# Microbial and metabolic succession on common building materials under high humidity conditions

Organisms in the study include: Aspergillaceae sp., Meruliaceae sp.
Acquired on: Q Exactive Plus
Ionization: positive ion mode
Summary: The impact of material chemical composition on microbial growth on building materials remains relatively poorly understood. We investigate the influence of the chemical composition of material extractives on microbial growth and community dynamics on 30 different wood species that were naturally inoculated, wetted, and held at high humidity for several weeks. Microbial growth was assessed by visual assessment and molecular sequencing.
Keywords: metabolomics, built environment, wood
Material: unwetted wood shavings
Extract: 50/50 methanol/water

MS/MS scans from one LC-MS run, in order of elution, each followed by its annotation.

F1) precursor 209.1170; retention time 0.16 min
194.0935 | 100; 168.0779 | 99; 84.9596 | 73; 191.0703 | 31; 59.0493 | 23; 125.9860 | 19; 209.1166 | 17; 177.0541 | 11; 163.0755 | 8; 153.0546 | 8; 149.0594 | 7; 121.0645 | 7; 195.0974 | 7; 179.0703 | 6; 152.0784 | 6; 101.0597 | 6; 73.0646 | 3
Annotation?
Likely formula C12H16O3 ([M+H]+, ion C12H17O3+). Likely class: Phenol ethers. (p = 0.95).
Possible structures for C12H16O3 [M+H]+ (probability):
- Elemicin, C=CCc1cc(OC)c(OC)c(OC)c1 30%
- gamma-Asarone, C=CCc1cc(OC)c(OC)cc1OC 22%
- not listed 48%
Peak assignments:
- 209.1166 C12H17O3+ (precursor)
- 194.0935 C11H14O3+•
- 179.0703 C10H11O3+
- 168.0779 C9H12O3+•
- 163.0755 C10H11O2+
- 153.0546 C8H9O3+
- 149.0594 C9H9O2+
- 121.0645 C8H9O+
- 101.0597 C5H9O2+
- 59.0493 C3H7O+

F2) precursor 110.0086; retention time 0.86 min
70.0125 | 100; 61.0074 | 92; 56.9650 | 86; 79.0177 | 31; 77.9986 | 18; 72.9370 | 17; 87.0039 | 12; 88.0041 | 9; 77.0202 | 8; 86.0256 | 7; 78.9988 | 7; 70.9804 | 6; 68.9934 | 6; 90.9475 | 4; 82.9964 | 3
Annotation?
Unknown.

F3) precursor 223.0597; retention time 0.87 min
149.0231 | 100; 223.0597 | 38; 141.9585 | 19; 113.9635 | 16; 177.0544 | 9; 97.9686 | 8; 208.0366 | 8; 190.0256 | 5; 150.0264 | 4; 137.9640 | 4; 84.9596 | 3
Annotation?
Likely formula C11H10O5 ([M+H]+, ion C11H11O5+). (p = 0.94).
Possible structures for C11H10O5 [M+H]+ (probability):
- ethyl 2-(1,3-benzodioxol-5-yl)-2-oxoacetate, CCOC(=O)C(=O)c1ccc2c(c1)OCO2 5%
- 2-(2-oxopropoxycarbonyl)benzoic acid, CC(=O)COC(=O)c1ccccc1C(=O)O 4%
- 2-(oxiran-2-ylmethoxycarbonyl)benzoic acid, O=C(O)c1ccccc1C(=O)OCC1CO1 3%
- not listed 88%
Peak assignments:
- 223.0597 C11H11O5+ (precursor)
- 177.0544 C10H9O3+
- 149.0231 C8H5O3+

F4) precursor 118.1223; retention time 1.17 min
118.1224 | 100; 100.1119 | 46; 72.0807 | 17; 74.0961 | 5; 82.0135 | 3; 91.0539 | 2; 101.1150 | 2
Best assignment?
Likely formula C6H15NO ([M+H]+, ion C6H16NO+). (p = 0.96).
Possible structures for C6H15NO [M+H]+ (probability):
- N,N-Diethylethanolamine, CCN(CC)CCO 37%
- 3-(ethylamino)butan-2-ol, CCNC(C)C(C)O 7%
- not listed 56%
Peak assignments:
- 118.1224 C6H16NO+ (precursor)
- 100.1119 C6H14N+
- 74.0961 C4H12N+
- 72.0807 C4H10N+

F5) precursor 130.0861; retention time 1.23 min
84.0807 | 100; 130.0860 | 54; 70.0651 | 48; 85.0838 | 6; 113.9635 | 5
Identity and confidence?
Likely formula C6H11NO2 ([M+H]+, ion C6H12NO2+). (p = 0.96).
Possible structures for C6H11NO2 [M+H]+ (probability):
- Pipecolic acid, O=C(O)C1CCCCN1 35%
- N-Methyl-L-proline, CN1CCCC1C(=O)O 4%
- not listed 61%
Peak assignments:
- 130.0860 C6H12NO2+ (precursor)
- 84.0807 C5H10N+
- 70.0651 C4H8N+

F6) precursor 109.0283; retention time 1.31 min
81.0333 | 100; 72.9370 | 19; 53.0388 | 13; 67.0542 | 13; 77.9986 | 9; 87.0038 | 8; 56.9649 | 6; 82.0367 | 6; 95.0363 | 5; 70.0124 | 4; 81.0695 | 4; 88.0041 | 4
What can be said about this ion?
Ion formula C6H5O2+; adduct and structure open. May be an in-source fragment. (p = 1.00).
Peak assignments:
- 81.0333 C5H5O+
- 53.0388 C4H5+

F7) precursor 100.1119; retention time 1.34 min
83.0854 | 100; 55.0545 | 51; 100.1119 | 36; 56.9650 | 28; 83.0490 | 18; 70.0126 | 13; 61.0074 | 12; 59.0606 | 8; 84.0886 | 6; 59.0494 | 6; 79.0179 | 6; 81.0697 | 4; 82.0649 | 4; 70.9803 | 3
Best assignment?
Ion formula C6H14N+; adduct and structure open. Likely class: Organonitrogen compounds. (p = 1.00).
Peak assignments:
- 100.1119 C6H14N+ (precursor)
- 83.0854 C6H11+
- 55.0545 C4H7+

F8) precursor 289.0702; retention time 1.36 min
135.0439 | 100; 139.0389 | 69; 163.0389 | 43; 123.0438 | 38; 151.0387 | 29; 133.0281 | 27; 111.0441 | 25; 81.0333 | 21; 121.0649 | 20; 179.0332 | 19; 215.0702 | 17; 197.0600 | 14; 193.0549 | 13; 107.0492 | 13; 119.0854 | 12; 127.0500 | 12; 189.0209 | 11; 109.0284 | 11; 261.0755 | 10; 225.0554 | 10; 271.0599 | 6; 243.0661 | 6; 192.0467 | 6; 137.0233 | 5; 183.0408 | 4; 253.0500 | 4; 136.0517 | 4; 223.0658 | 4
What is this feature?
Likely formula C15H12O6 ([M+H]+, ion C15H13O6+). (p = 0.96).
Possible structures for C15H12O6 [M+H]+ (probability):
- O=C1c2cc(O)c(O)cc2OCC1c1ccc(O)c(O)c1 (in silico) 6%
- O=C1c2ccc(O)cc2OCC1c1cc(O)c(O)c(O)c1 5%
- O=C1c2cc(O)cc(O)c2OCC1c1ccc(O)c(O)c1 3%
- not listed 86%
Peak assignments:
- 271.0599 C15H11O5+
- 261.0755 C14H13O5+
- 253.0500 C15H9O4+
- 215.0702 C13H11O3+
- 197.0600 C13H9O2+
- 179.0332 C9H7O4+
- 163.0389 C9H7O3+
- 151.0387 C8H7O3+
- 139.0389 C7H7O3+
- 137.0233 C7H5O3+
- 135.0439 C8H7O2+
- 133.0281 C8H5O2+
- 123.0438 C7H7O2+
- 121.0649 C8H9O+
- 111.0441 C6H7O2+
- 109.0284 C6H5O2+
- 107.0492 C7H7O+
- 81.0333 C5H5O+

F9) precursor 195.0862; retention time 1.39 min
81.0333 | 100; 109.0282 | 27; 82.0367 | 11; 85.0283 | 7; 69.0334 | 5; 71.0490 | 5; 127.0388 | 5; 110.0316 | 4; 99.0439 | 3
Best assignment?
C7H14O6, [M+H]+: Quebrachitol or an isomer (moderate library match). COC1C(O)C(O)C(O)C(O)C1O. Belongs to Organic oxygen compounds > Organooxygen compounds.
Peak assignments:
- 127.0388 C6H7O3+
- 109.0282 C6H5O2+
- 99.0439 C5H7O2+
- 85.0283 C4H5O2+
- 81.0333 C5H5O+
- 71.0490 C4H7O+
- 69.0334 C4H5O+

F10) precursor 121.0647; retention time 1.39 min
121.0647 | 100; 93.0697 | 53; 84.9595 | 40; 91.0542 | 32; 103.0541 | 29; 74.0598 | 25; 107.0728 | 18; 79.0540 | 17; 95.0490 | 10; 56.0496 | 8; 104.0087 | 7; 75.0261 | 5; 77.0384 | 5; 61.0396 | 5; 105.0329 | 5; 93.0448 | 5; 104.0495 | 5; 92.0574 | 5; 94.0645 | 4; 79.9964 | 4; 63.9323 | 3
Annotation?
Ion formula C8H9O+; adduct and structure open. (p = 1.00).
Peak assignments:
- 121.0647 C8H9O+ (precursor)
- 105.0329 C7H5O+
- 103.0541 C8H7+
- 95.0490 C6H7O+
- 93.0697 C7H9+
- 91.0542 C7H7+
- 79.0540 C6H7+
- 77.0384 C6H5+

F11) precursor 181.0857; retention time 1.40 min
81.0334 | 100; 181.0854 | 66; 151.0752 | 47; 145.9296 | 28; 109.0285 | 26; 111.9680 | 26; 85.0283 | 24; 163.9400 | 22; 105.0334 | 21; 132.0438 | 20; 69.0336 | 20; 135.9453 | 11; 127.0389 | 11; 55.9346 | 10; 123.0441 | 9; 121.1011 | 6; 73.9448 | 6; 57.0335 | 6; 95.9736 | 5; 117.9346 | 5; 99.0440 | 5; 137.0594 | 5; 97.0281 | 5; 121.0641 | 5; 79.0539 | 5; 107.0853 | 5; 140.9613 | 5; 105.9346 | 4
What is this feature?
Likely formula C10H12O3 ([M+H]+, ion C10H13O3+). (p = 0.91).
Peak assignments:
- 181.0854 C10H13O3+ (precursor)
- 151.0752 C9H11O2+
- 137.0594 C8H9O2+
- 127.0389 C6H7O3+
- 123.0441 C7H7O2+
- 121.0641 C8H9O+
- 109.0285 C6H5O2+
- 107.0853 C8H11+
- 105.0334 C7H5O+
- 99.0440 C5H7O2+
- 97.0281 C5H5O2+
- 85.0283 C4H5O2+
- 81.0334 C5H5O+
- 79.0539 C6H7+
- 69.0336 C4H5O+
- 57.0335 C3H5O+

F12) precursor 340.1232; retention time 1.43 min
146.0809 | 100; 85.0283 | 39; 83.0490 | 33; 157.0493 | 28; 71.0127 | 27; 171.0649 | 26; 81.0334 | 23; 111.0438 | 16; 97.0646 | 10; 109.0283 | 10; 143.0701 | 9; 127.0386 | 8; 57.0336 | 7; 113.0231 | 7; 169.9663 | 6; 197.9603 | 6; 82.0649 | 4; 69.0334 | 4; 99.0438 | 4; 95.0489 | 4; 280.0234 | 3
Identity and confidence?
Ion formula probably C12H22NO10+. (p = 0.76).
Peak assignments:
- 171.0649 C8H11O4+
- 157.0493 C7H9O4+
- 143.0701 C7H11O3+
- 127.0386 C6H7O3+
- 113.0231 C5H5O3+
- 111.0438 C6H7O2+
- 109.0283 C6H5O2+
- 97.0646 C6H9O+
- 85.0283 C4H5O2+
- 83.0490 C5H7O+
- 81.0334 C5H5O+
- 71.0127 C3H3O2+
- 57.0336 C3H5O+

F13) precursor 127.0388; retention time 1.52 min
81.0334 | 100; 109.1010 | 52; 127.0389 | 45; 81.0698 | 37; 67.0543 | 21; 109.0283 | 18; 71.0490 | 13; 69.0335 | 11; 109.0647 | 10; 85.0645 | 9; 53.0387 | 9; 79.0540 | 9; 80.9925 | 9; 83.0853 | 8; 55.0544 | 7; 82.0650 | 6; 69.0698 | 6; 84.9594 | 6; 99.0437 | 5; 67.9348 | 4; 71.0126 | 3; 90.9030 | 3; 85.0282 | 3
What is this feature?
Ion formula C6H7O3+; adduct and structure open. May be an in-source fragment. (p = 1.00).
Peak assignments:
- 127.0389 C6H7O3+ (precursor)
- 109.0283 C6H5O2+
- 99.0437 C5H7O2+
- 81.0334 C5H5O+
- 71.0490 C4H7O+
- 69.0335 C4H5O+
- 55.0544 C4H7+
- 53.0387 C4H5+

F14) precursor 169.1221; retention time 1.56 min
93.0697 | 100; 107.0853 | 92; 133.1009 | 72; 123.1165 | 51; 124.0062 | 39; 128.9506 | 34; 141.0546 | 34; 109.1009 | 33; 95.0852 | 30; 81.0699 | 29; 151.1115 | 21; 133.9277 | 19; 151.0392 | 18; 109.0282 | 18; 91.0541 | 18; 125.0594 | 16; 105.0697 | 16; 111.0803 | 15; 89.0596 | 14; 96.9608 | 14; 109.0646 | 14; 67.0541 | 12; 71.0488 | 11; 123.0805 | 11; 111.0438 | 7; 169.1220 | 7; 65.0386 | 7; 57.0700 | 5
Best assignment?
Likely formula C10H16O2 ([M+H]+, ion C10H17O2+). (p = 0.93).
Peak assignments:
- 169.1220 C10H17O2+ (precursor)
- 151.1115 C10H15O+
- 133.1009 C10H13+
- 125.0594 C7H9O2+
- 123.1165 C9H15+
- 123.0805 C8H11O+
- 111.0803 C7H11O+
- 111.0438 C6H7O2+
- 109.1009 C8H13+
- 109.0646 C7H9O+
- 107.0853 C8H11+
- 105.0697 C8H9+
- 95.0852 C7H11+
- 93.0697 C7H9+
- 91.0541 C7H7+
- 81.0699 C6H9+
- 71.0488 C4H7O+
- 67.0541 C5H7+
- 65.0386 C5H5+
- 57.0700 C4H9+

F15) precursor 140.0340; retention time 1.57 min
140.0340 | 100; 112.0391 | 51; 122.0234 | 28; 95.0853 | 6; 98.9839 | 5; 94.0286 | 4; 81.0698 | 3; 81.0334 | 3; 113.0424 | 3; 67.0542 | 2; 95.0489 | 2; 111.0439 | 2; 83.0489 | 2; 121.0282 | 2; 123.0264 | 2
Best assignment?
Likely formula C6H5NO3 ([M+H]+, ion C6H6NO3+). (p = 1.00).
Possible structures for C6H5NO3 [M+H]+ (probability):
- 5-Hydroxypicolinic acid, O=C(O)c1ccc(O)cn1 16%
- 2-oxo-3H-pyridine-6-carboxylic acid, O=C1CC=CC(C(=O)O)=N1 3%
- not listed 81%
Peak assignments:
- 140.0340 C6H6NO3+ (precursor)
- 122.0234 C6H4NO2+
- 112.0391 C5H6NO2+
- 94.0286 C5H4NO+
- 81.0334 C5H5O+

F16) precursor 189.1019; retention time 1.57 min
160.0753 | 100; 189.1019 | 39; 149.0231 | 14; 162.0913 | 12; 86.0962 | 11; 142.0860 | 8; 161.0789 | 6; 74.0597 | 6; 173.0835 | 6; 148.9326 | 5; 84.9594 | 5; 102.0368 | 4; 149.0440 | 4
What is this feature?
Likely formula C11H12N2O ([M+H]+, ion C11H13N2O+). (p = 0.94).
Possible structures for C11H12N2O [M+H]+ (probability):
- 5-Hydroxytryptoline, Oc1ccc2[nH]c3c(c2c1)CCNC3 10%
- 7-methoxy-1,2,3,4-tetrahydropyrrolo[3,4-b]indole, COc1ccc2[nH]c3c(c2c1)CNC3 5%
- not listed 85%
Peak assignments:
- 189.1019 C11H13N2O+ (precursor)
- 162.0913 C10H12NO+
- 160.0753 C10H10NO+
- 74.0597 C3H8NO+

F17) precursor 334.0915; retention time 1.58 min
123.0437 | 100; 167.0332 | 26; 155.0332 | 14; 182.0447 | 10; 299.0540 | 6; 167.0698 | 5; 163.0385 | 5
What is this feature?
Ion formula probably C16H16NO7+. (p = 0.84).
Peak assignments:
- 299.0540 C16H11O6+
- 182.0447 C8H8NO4+
- 167.0698 C9H11O3+
- 167.0332 C8H7O4+
- 163.0385 C9H7O3+
- 155.0332 C7H7O4+
- 123.0437 C7H7O2+

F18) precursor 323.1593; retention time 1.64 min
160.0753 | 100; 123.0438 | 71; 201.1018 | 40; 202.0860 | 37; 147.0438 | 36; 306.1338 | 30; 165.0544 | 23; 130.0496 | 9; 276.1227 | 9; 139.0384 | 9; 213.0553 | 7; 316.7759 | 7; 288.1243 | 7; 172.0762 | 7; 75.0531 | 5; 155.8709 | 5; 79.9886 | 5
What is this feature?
Ion formula probably C16H23N2O5+. (p = 0.87).
Peak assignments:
- 306.1338 C16H20NO5+
- 276.1227 C15H18NO4+
- 202.0860 C12H12NO2+
- 201.1018 C12H13N2O+
- 172.0762 C11H10NO+
- 165.0544 C9H9O3+
- 160.0753 C10H10NO+
- 147.0438 C9H7O2+
- 139.0384 C7H7O3+
- 130.0496 C5H8NO3+
- 123.0438 C7H7O2+

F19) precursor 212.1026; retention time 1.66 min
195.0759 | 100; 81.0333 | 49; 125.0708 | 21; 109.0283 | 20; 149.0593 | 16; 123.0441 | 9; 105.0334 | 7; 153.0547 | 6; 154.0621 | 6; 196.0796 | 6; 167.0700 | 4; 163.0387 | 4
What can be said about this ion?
Ion formula C9H14N3O3+; adduct and structure open. (p = 0.97).
Peak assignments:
- 195.0759 C9H11N2O3+
- 153.0547 C8H9O3+
- 125.0708 C6H9N2O+
- 123.0441 C7H7O2+
- 109.0283 C6H5O2+
- 105.0334 C7H5O+
- 81.0333 C5H5O+

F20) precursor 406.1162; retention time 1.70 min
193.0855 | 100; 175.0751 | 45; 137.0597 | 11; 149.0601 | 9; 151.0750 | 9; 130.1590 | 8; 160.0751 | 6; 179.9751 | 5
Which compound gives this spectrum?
Precursor ion composition C16H24NO9S+; no structure assigned.
Peak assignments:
- 193.0855 C11H13O3+
- 175.0751 C11H11O2+
- 160.0751 C10H10NO+
- 151.0750 C9H11O2+
- 149.0601 C9H9O2+
- 137.0597 C8H9O2+
